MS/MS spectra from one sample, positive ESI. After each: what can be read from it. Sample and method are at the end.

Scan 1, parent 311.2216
71.0494 (527, C4H7O+), 85.0285 (504, C4H5O2+), 93.0699 (513, C7H9+), 95.0855 (539, C7H11+), 99.0441 (556, C5H7O2+), 99.0804 (573, C6H11O+), 107.0855 (999, C8H11+), 109.0448 (935), 123.0804 (656, C8H11O+), 125.0961 (973, C8H13O+), 127.1117 (648, C8H15O+), 155.1067 (585, C9H15O2+), 156.0113 (599), 156.0769 (609), 165.1275 (523, C11H17O+), 175.1481 (502, C13H19+), 193.1586 (567, C13H21O+), 275.2002 (681, C18H27O2+)
Result: The ion is C18H31O4+. Confidence 1.00. Retention time: 158 s.

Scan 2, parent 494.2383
107.0492 (999, C7H7O+), 108.0525 (66), 121.0648 (23, C8H9O+), 133.0648 (654, C9H9O+), 134.0682 (58), 149.0597 (86, C9H9O2+), 165.0910 (44, C10H13O2+), 177.0910 (119, C11H13O2+), 191.1066 (125, C12H15O2+), 279.1378 (37), 297.1481 (186, C19H21O3+), 298.1514 (43), 315.1585 (46, C19H23O4+), 447.3465 (21)
Result: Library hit: 1,7-bis(4-hydroxyphenyl)-5-[(2R,3R,4S,5S,6R)-3,4,5-trihydroxy-6-(hydroxymethyl)oxan-2-yl]oxyheptan-3-one; C25H32O9; [M+NH4]+; O=C(CCc1ccc(O)cc1)CC(CCc1ccc(O)cc1)OC1OC(CO)C(O)C(O)C1O. Isomers are not excluded. Retention time: 141 s.

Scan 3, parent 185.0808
84.9598 (211), 93.0700 (68, C7H9+), 95.0493 (46, C6H7O+), 97.0649 (102, C6H9O+), 102.9704 (45), 109.0649 (44, C7H9O+), 111.0805 (128, C7H11O+), 116.9719 (52), 117.9798 (108), 121.0649 (169, C8H9O+), 125.0598 (999, C7H9O2+), 126.0632 (74), 139.0754 (235, C8H11O2+), 141.0547 (72, C7H9O3+), 143.9968 (48), 149.0599 (125, C9H9O2+), 167.0703 (145, C9H11O3+), 185.0801 (44, C9H13O4+ precursor)
Result: The ion is C9H13O4+. Confidence 0.97. Retention time: 57 s.

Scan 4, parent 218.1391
69.0452 (677), 72.0811 (347), 87.0444 (829, C4H7O2+), 95.0494 (366, C6H7O+), 111.0442 (259, C6H7O2+), 120.0808 (294), 123.0806 (494, C8H11O+), 125.0598 (265, C7H9O2+), 131.0493 (329), 137.0596 (669, C8H9O2+), 137.0964 (264, C9H13O+), 154.1231 (857, C9H16NO+), 155.0706 (474, C8H11O3+), 165.0917 (484, C10H13O2+), 172.1335 (999, C9H18NO2+), 173.0808 (332, C8H13O4+), 183.1025 (624, C10H15O3+), 194.9439 (737)
Result: The ion is C10H20NO4+. Confidence 1.00. Retention time: 80 s.

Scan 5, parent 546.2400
70.0655 (705, C4H8N+), 72.0811 (234, C4H10N+), 120.8823 (59), 183.9452 (54), 187.0390 (62, C11H7O3+), 188.0701 (115, C11H10NO2+), 203.1024 (999, C8H15N2O4+), 237.9574 (47, C3N3O10+), 245.0762 (95, C9H13N2O6+), 275.9140 (56), 401.4109 (54), 417.3582 (52)
Result: Ion C22H36N5O11+, likely [M+H]+ of C22H35N5O11; structure open. Class: Polypeptides. Confidence 0.96. Retention time: 58 s.
Possible structures for C22H35N5O11 [M+H]+ (probability): CC(C)C(NC(=O)C(CCC(=O)O)NC(=O)C(N)CC(=O)O)C(=O)N1CCCC1C(=O)NC(CO)C(=O)O (in silico) (0.13); not listed (0.87)

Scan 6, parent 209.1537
71.0495 (373, C4H7O+), 85.0649 (154, C5H9O+), 93.0699 (186, C7H9+), 99.0441 (320, C5H7O2+), 99.0805 (128, C6H11O+), 107.0856 (155, C8H11+), 109.0648 (120, C7H9O+), 109.1013 (203, C8H13+), 121.1012 (139, C9H13+), 123.0805 (999, C8H11O+), 125.0961 (274, C8H13O+), 133.1012 (388, C10H13+), 135.0804 (156, C9H11O+), 151.1119 (557, C10H15O+), 153.0910 (125, C9H13O2+), 173.1325 (148, C13H17+), 191.1423 (132, C13H19O+), 209.1534 (214, C13H21O2+ precursor)
Result: The ion is C13H21O2+. Confidence 1.00. Retention time: 121 s.

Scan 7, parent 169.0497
81.0337 (56, C5H5O+), 109.0285 (333, C6H5O2+), 110.0317 (24), 111.0077 (35), 111.0441 (23), 126.0312 (185, C6H6O3+•), 141.0546 (999, C7H9O3+), 142.0580 (82), 154.0262 (50), 169.0497 (625, C8H9O4+ precursor)
Result: The ion is C8H9O4+. Confidence 1.00. Retention time: 98 s.

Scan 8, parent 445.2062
70.0655 (689, C4H8N+), 72.0812 (216, C4H10N+), 86.0965 (365, C5H12N+), 91.0575 (263), 116.0707 (213, C5H10NO2+), 135.0809 (97, C9H11O+), 165.0915 (83, C10H13O2+), 173.0967 (88, C12H13O+), 175.0759 (236, C11H11O2+), 187.1134 (149), 203.1061 (223, C13H15O2+), 217.1196 (303), 229.1228 (173, C15H17O2+), 229.1548 (336, C11H21N2O3+), 237.1246 (220), 247.1333 (313, C15H19O3+), 265.1432 (999), 266.1475 (224)
Result: The ion is C20H30N4NaO6+. Another ion of the same compound would help confirm this. Confidence 0.97. Retention time: 94 s.

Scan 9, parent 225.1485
71.0494 (157, C4H7O+), 93.0699 (43, C7H9+), 95.0855 (42, C7H11+), 99.0441 (200, C5H7O2+), 99.0804 (40), 107.0855 (50, C8H11+), 119.0855 (47, C9H11+), 127.0753 (52, C7H11O2+), 137.0961 (281, C9H13O+), 147.1168 (46, C11H15+), 149.0962 (143, C10H13O+), 165.1275 (67, C11H17O+), 189.0911 (65), 189.1273 (127, C13H17O+), 207.1021 (38), 207.1380 (999, C13H19O2+), 208.1414 (167), 225.1479 (113, C13H21O3+ precursor)
Result: The ion is C13H21O3+. Confidence 1.00. Retention time: 141 s.

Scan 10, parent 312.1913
70.0655 (999, C4H8N+ pyrrolinium (proline/pyrrolidine immonium)), 71.0687 (39), 72.0811 (101, C4H10N+ valine immonium), 73.0287 (25), 74.0967 (38), 89.0599 (22), 98.0600 (21), 116.0707 (306, C5H10NO2+ (piece *N1CCCC1C(=O)O)), 169.1337 (831, C9H17N2O+ (piece *C1CCCN1C(=O)C(N)C(C)C)), 170.1374 (75), 197.1285 (581, C10H17N2O2+ (piece *C(=O)C1CCCN1C(=O)C(N)C(C)C)), 198.1320 (75), 213.1236 (467, C10H17N2O3+ (piece *N1CCCC1C(=O)N1CCCC1C(=O)O)), 214.1276 (52), 276.1220 (23), 294.1344 (27), 303.1214 (49), 312.1906 (94, C15H26N3O4+ precursor)
Result: C15H25N3O4, seen as [M+H]+. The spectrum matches Val-pro-pro, CC(C)C(N)C(=O)N1CCCC1C(=O)N1CCCC1C(=O)O (MSI level 2). Belongs to Organic Polymers > Polypeptides. Retention time: 69 s.

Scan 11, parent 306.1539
72.0812 (28), 84.0810 (80, C5H10N+), 85.0287 (126, C4H5O2+), 90.9767 (22), 102.0916 (52, C5H12NO+), 103.0391 (876, C4H7O3+), 104.0424 (22), 113.0600 (175, C6H9O2+), 117.0554 (20), 130.0864 (149, C6H12NO2+), 131.0704 (999, C6H11O3+), 132.0738 (53), 242.1385 (56, C12H20NO4+), 253.1074 (24), 260.1497 (72, C12H22NO5+)
Result: Tentative composition C13H24NO7+. Confidence 0.51. Retention time: 70 s.

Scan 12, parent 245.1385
55.0547 (189, C4H7+), 57.0340 (154, C3H5O+), 67.0546 (125, C5H7+), 81.0701 (97, C6H9+), 83.0857 (228, C6H11+), 95.0856 (82), 97.1012 (799, C7H13+), 107.0856 (217, C8H11+), 125.0599 (80), 125.0961 (999, C8H13O+), 126.0994 (95), 135.0804 (89, C9H11O+), 171.1015 (208, C9H15O3+), 189.1121 (774, C9H17O4+), 193.1223 (146), 211.1329 (370), 227.1278 (233), 245.1385 (678, C12H21O5+ precursor)
Result: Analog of Diethyl 2-methyl-3-oxosuccinate (CCOC(=O)C(=O)C(C)C(=O)OCC); mass difference +42.0470, +C3H6. (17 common, 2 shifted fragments) Ion C12H21O5+, neutral C12H20O5. Treat the relationship as a lead only. Retention time: 130 s.

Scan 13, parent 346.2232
93.0700 (288, C7H9+), 95.0491 (326, C6H7O+), 99.0441 (576, C5H7O2+), 107.0855 (299, C8H11+), 109.0650 (357, C7H9O+), 121.1011 (475, C9H13+), 125.0599 (333, C7H9O2+), 125.0961 (313, C8H13O+), 127.0754 (299, C7H11O2+), 137.0598 (800, C8H9O2+), 153.0911 (350, C9H13O2+), 163.0755 (356, C10H11O2+), 181.0857 (327, C10H13O3+), 183.1017 (424, C10H15O3+), 251.0576 (643), 265.1433 (999, C15H21O4+), 293.1741 (397, C17H25O4+), 301.0951 (410)
Result: The ion is C17H32NO6+. Confidence 0.99. Retention time: 129 s.

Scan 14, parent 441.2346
70.0655 (999, C4H8N+), 72.0811 (54, C4H10N+), 86.0965 (57, C5H12N+), 116.0706 (328, C5H10NO2+), 169.1336 (779, C9H17N2O+), 170.1379 (53), 197.1285 (440, C10H17N2O2+), 198.1317 (64), 201.1241 (49, C9H17N2O3+), 213.1236 (406, C10H17N2O3+), 214.1273 (61), 227.1027 (598, C10H15N2O4+), 228.1069 (64), 230.1134 (296, C9H16N3O4+), 245.1126 (78, C10H17N2O5+), 326.1709 (308, C15H24N3O5+), 327.1740 (56), 441.2331 (91, C20H33N4O7+ precursor)
Result: Ion C20H33N4O7+, likely [M+H]+ of C20H32N4O7; structure open. Confidence 0.99. Retention time: 63 s.
Possible structures for C20H32N4O7 [M+H]+ (probability): CC(C)C(NC(=O)C1CCCN1)C(=O)NC(CCC(=O)O)C(=O)N1CCCC1C(=O)O (in silico) (0.11); not listed (0.89)

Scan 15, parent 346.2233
81.0701 (275, C6H9+), 95.0855 (327, C7H11+), 99.0441 (374, C5H7O2+), 107.0855 (559, C8H11+), 123.0804 (323, C8H11O+), 125.0598 (384, C7H9O2+), 125.0961 (592, C8H13O+), 127.0753 (252, C7H11O2+), 137.0598 (467, C8H9O2+), 143.1067 (430, C8H15O2+), 153.0911 (264, C9H13O2+), 167.1068 (388, C10H15O2+), 183.1017 (242, C10H15O3+), 209.1172 (550), 275.1641 (273, C17H23O3+), 293.1740 (999, C17H25O4+), 311.1842 (719, C17H27O5+), 329.1953 (385, C17H29O6+)
Result: Ion C17H32NO6+, likely [M+NH4]+ of C17H28O6; structure open. Confidence 0.99. Retention time: 143 s.

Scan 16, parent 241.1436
71.0495 (248, C4H7O+), 95.0492 (182, C6H7O+), 95.0856 (128, C7H11+), 97.0649 (138, C6H9O+), 99.0441 (999, C5H7O2+), 107.0856 (171, C8H11+), 109.0649 (225, C7H9O+), 123.0805 (255, C8H11O+), 127.0755 (160, C7H11O2+), 135.0441 (465), 135.0804 (199, C9H11O+), 137.0961 (165, C9H13O+), 141.0910 (193, C8H13O2+), 163.1119 (238, C11H15O+), 179.0704 (254, C10H11O3+), 205.1224 (269, C13H17O2+), 223.1329 (316, C13H19O3+), 241.1417 (203, C13H21O4+ precursor)
Result: The ion is C13H21O4+. Confidence 0.99. Retention time: 117 s.

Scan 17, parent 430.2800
70.0655 (667), 93.0699 (554, C7H9+), 95.0491 (492, C6H7O+), 95.0855 (522, C7H11+), 99.0441 (999, C5H7O2+), 107.0856 (555, C8H11+), 109.0648 (622, C7H9O+), 123.0803 (674, C8H11O+), 125.0961 (961, C8H13O+), 127.0754 (758, C7H11O2+), 127.1118 (472, C8H15O+), 153.0911 (544, C9H13O2+), 155.1069 (503, C9H15O2+), 165.0911 (474, C10H13O2+), 183.1017 (697, C10H15O3+), 209.1171 (601, C12H17O3+), 349.2014 (561, C20H29O5+), 377.2327 (472, C22H33O5+)
Result: The ion is C22H40NO7+. Confidence 0.99. Retention time: 157 s.

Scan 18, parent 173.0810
81.0701 (429, C6H9+), 82.0734 (30), 83.0494 (29), 85.0286 (34), 85.0650 (37), 93.0701 (58, C7H9+), 109.0650 (661, C7H9O+), 110.0682 (58), 111.0442 (261, C6H7O2+), 119.0493 (32), 122.0194 (40), 127.0755 (278, C7H11O2+), 137.0598 (999, C8H9O2+), 138.0632 (98), 148.9772 (65), 150.0145 (73), 155.0704 (188, C8H11O3+), 173.0808 (129, C8H13O4+ precursor)
Result: The ion is C8H13O4+. Confidence 1.00. Retention time: 83 s.

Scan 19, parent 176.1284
55.9350 (26), 81.0701 (94, C6H9+), 87.0442 (35), 95.0856 (58, C7H11+), 97.0649 (657, C6H9O+), 98.0682 (41), 99.0805 (165, C6H11O+), 106.9919 (48), 123.0805 (80, C8H11O+), 125.0026 (97), 128.9508 (115), 135.9454 (47), 141.0910 (999, C8H13O2+), 142.0945 (106), 146.9614 (72), 149.0122 (49), 153.9559 (40), 159.1017 (49, C8H15O3+)
Result: Ion C8H18NO3+, likely [M+NH4]+ of C8H14O3; structure open. Confidence 0.97. Retention time: 68 s.
Possible structures for C8H14O3 [M+NH4]+ (probability): 5-ethyl-5-[(1R)-1-hydroxyethyl]oxolan-2-one, CCC1(C(C)O)CCC(=O)O1 (0.05); 4-ethyl-5-oxohexanoic acid, CCC(CCC(=O)O)C(C)=O (0.05); 6-(1-hydroxyethyl)-5-methyloxan-2-one, CC(O)C1OC(=O)CCC1C (0.04); not listed (0.86)

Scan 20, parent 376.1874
70.0655 (999, C4H8N+), 71.0688 (24), 72.0812 (40), 86.0966 (23), 116.0707 (252, C5H10NO2+), 136.0758 (196, C8H10NO+), 178.1224 (21), 214.1437 (23), 233.1287 (735, C13H17N2O2+), 234.1319 (107), 261.1235 (330, C14H17N2O3+), 262.1294 (42), 279.1336 (75, C14H19N2O4+), 323.1971 (28), 376.1871 (22, C19H26N3O5+ precursor)
Result: Ion C19H26N3O5+, likely [M+H]+ of C19H25N3O5; structure open. Confidence 1.00. Retention time: 84 s.
Possible structures for C19H25N3O5 [M+H]+ (probability): Pro-Tyr-Pro, O=C(NC(Cc1ccc(O)cc1)C(=O)N1CCCC1C(=O)O)C1CCCN1 (0.46); Tyr-Pro-Pro, NC(Cc1ccc(O)cc1)C(=O)N1CCCC1C(=O)N1CCCC1C(=O)O (0.06); not listed (0.48)

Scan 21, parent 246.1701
70.0655 (81), 72.0811 (78), 86.0966 (999), 87.0999 (74), 95.0493 (770, C6H7O+), 99.0442 (343, C5H7O2+), 109.0650 (116, C7H9O+), 119.0856 (112, C9H11+), 123.0806 (128, C8H11O+), 124.0872 (76), 151.1121 (109, C10H15O+), 153.0912 (699, C9H13O2+), 165.0912 (102, C10H13O2+), 169.1225 (152, C10H17O2+), 183.1017 (96, C10H15O3+), 193.0862 (237), 211.0969 (358), 211.1328 (265, C12H19O3+)
Result: The ion is C12H24NO4+. Confidence 0.98. Retention time: 100 s.

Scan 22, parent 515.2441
60.0885 (29), 70.0654 (999, C4H8N+), 71.0688 (31), 127.0865 (62, C6H11N2O+), 140.0684 (41), 155.0814 (206, C7H11N2O2+), 169.0974 (44, C8H13N2O2+), 186.1244 (115, C8H16N3O2+), 205.0813 (80, C7H13N2O5+), 283.1154 (75), 302.1341 (989, C12H20N3O6+), 303.1381 (58)
Result: Ion C21H35N6O9+, likely [M+H]+ of C21H34N6O9; structure open. Class: Carboxylic acids and derivatives. Confidence 0.98. Retention time: 52 s.
Possible structures for C21H34N6O9 [M+H]+ (probability): CC(C)C(NC(=O)C(N)CC(N)=O)C(=O)N1CCCC1C(=O)NCC(=O)NC(CCC(=O)O)C(=O)O (in silico) (0.21); not listed (0.79)

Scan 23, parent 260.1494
99.0441 (130, C5H7O2+), 101.0598 (97, C5H9O2+), 123.0805 (145, C8H11O+), 125.0961 (180, C8H13O+), 129.0546 (94, C6H9O3+), 143.1067 (462, C8H15O2+), 147.0804 (114, C10H11O+), 161.0962 (141, C11H13O+), 165.0911 (143, C10H13O2+), 179.1067 (317, C11H15O2+), 183.1017 (572, C10H15O3+), 189.0912 (113, C12H13O2+), 207.1017 (999, C12H15O3+), 207.1355 (117), 208.1050 (143), 225.1124 (300, C12H17O4+), 243.1226 (669, C12H19O5+), 244.1262 (102)
Result: Ion C12H22NO5+, likely [M+NH4]+ of C12H18O5; structure open. Confidence 0.99. Retention time: 128 s.

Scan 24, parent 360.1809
70.0655 (46), 85.0286 (152, C4H5O2+), 86.0966 (536), 91.0393 (41, C3H7O3+), 105.0336 (462, C7H5O+), 116.0708 (80), 133.0606 (66), 145.0500 (77, C6H9O4+), 149.0597 (148, C9H9O2+), 163.0754 (999, C10H11O2+), 164.0790 (49), 182.1186 (40, C10H16NO2+), 197.0442 (39), 199.1797 (234), 200.1287 (144, C10H18NO3+), 227.1745 (39), 307.1632 (53), 325.1758 (57)
Result: The ion is C20H26NO5+. Class: Benzene and substituted derivatives. Confidence 1.00. Retention time: 72 s.

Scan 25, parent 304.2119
69.0702 (95, C5H9+), 86.0966 (999, C5H12N+), 95.0855 (158, C7H11+), 98.0965 (112, C6H12N+), 99.0441 (110, C5H7O2+), 109.1013 (99, C8H13+), 113.0962 (111, C7H13O+), 128.1070 (639, C7H14NO+), 132.1019 (645, C6H14NO2+), 144.1020 (150, C7H14NO2+), 158.1177 (166, C8H16NO2+), 174.1126 (374, C8H16NO3+), 240.1958 (159, C14H26NO2+), 258.2062 (611, C14H28NO3+), 259.2094 (88), 268.1902 (174, C15H26NO3+), 286.1434 (99), 304.2120 (428, C15H30NO5+ precursor)
Result: Ion C15H30NO5+, likely [M+H]+ of C15H29NO5; structure open. Class: Carboxylic acids and derivatives. Confidence 0.96. Retention time: 132 s.

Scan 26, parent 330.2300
71.0495 (195, C4H7O+), 81.0700 (95, C6H9+), 93.0699 (172, C7H9+), 95.0855 (240, C7H11+), 107.0856 (240, C8H11+), 109.1012 (158, C8H13+), 121.1012 (123, C9H13+), 125.0597 (181, C7H9O2+), 125.0961 (122, C8H13O+), 149.1326 (431, C11H17+), 167.1431 (999, C11H19O+), 168.1466 (134), 195.1015 (121), 209.1165 (93), 213.1120 (195, C11H17O4+), 277.1793 (306, C17H25O3+), 295.1894 (268, C17H27O4+), 314.1381 (95)
Result: Ion C17H32NO5+, likely [M+NH4]+ of C17H28O5; structure open. Confidence 0.94. Retention time: 150 s.

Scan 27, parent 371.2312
70.0655 (943, C4H8N+), 72.0812 (218, C4H10N+), 86.0966 (181, C5H12N+), 89.0599 (127), 118.0862 (97, C5H12NO2+), 133.0861 (83), 148.0756 (59, C9H10NO+), 158.0813 (317, C7H12NO3+), 169.1336 (206, C9H17N2O+), 175.1079 (712, C7H15N2O3+), 176.1110 (67), 194.0812 (65, C10H12NO3+), 197.1288 (166, C10H17N2O2+), 226.1067 (168, C11H16NO4+), 255.1336 (112, C12H19N2O4+), 272.1606 (999, C12H22N3O4+), 273.1645 (146), 371.2326 (96, C17H31N4O5+ precursor)
Result: Ion C17H31N4O5+, likely [M+H]+ of C17H30N4O5; structure open. Confidence 0.94. Retention time: 96 s.
Possible structures for C17H30N4O5 [M+H]+ (probability): CCOC(=O)C(CCC(N)=O)NC(=O)C1CCCN1C(=O)C(N)C(C)C (in silico) (0.14); not listed (0.86)

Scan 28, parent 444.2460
70.0655 (379, C4H8N+), 71.0688 (24), 86.0965 (30), 91.0574 (28), 130.0499 (50, C5H8NO3+), 147.0765 (310, C5H11N2O3+), 163.0392 (71, C9H7O3+), 170.1372 (27), 173.1286 (128, C8H17N2O2+), 219.0182 (32), 227.1031 (62, C10H15N2O4+), 237.0281 (37), 244.1292 (999, C10H18N3O4+), 245.1324 (106), 359.0294 (25), 399.0596 (27)
Result: Ion C19H34N5O7+, likely [M+H]+ of C19H33N5O7; structure open. Confidence 0.97. Retention time: 68 s.
Possible structures for C19H33N5O7 [M+H]+ (probability): CCC(C)C(NC(=O)C(N)CO)C(=O)N1CCCC1C(=O)NC(CCC(N)=O)C(=O)O (in silico) (0.07); CC(C)CC(NC(=O)C(N)CO)C(=O)N1CCCC1C(=O)NC(CCC(N)=O)C(=O)O (in silico) (0.05); not listed (0.88)

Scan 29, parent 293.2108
71.0494 (393, C4H7O+), 81.0701 (496, C6H9+), 93.0699 (441, C7H9+), 95.0855 (495, C7H11+), 99.0441 (999, C5H7O2+), 107.0855 (491, C8H11+), 109.1012 (341, C8H13+), 119.0856 (361, C9H11+), 123.0804 (487, C8H11O+), 125.0961 (584, C8H13O+), 133.1012 (416, C10H13+), 135.0805 (375, C9H11O+), 147.1169 (459, C11H15+), 149.0598 (562, C9H9O2+), 149.0961 (835, C10H13O+), 165.1273 (430, C11H17O+), 275.2003 (486, C18H27O2+), 293.2114 (470, C18H29O3+ precursor)
Result: The ion is C18H29O3+. Confidence 1.00. Retention time: 154 s.

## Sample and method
Organism: Homo sapiens
MS platform: Q Exactive
Extract: ethanol-water (9:1)
Time: day 6
Method: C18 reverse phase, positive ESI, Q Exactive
Material: oral cavity swab
